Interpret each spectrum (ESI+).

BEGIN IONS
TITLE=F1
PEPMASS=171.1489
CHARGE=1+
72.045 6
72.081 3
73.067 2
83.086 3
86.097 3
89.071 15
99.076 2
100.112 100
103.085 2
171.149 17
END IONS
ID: Ion C9H19N2O+, likely [M+H]+ of C9H18N2O; structure open. tR 673 s.
Assigned peaks: 171.149 C9H19N2O+ precursor | 100.112 C6H14N+ loss of C3H5NO | 89.071 C3H9N2O+ loss of C6H10 | 72.045 C3H6NO+ loss of C6H13N
Possible structures for C9H18N2O [M+H]+ (probability): 1-Cyclohexyl-3-ethylurea, CCNC(=O)NC1CCCCC1, p=0.11 | 2-amino-N-cyclohexylpropanamide, CC(N)C(=O)NC1CCCCC1, p=0.07 | something else, p=0.82

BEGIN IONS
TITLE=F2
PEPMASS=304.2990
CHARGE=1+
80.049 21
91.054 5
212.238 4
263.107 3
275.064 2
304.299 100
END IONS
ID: Composition C21H38N+; not identified further. Class: Pyridines and derivatives. tR 679 s.
Assigned peaks: 304.299 C21H38N+ precursor | 212.238 C14H30N+ loss of C7H8 | 91.054 C7H7+ | 80.049 C5H6N+

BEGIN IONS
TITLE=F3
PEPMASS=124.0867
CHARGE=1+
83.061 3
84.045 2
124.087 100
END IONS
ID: Composition C6H10N3+; not identified further. May be an in-source fragment. tR 694 s.
Assigned peaks: 124.087 C6H10N3+ precursor | 83.061 C4H7N2+ loss of C2H3N

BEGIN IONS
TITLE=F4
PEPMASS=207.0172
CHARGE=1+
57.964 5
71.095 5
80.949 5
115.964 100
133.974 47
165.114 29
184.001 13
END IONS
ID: Not annotated. tR 697 s.

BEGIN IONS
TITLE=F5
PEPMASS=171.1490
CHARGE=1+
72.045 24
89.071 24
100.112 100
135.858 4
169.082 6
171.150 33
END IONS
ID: Ion C9H19N2O+, likely [M+H]+ of C9H18N2O; structure open. tR 704 s.
Assigned peaks: 171.150 C9H19N2O+ precursor | 100.112 C6H14N+ loss of C3H5NO | 89.071 C3H9N2O+ loss of C6H10 | 72.045 C3H6NO+ loss of C6H13N

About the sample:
Mass spectrometer: Q Exactive
Run details: run type: blank; method: Kinetex 1.7 um C18
Data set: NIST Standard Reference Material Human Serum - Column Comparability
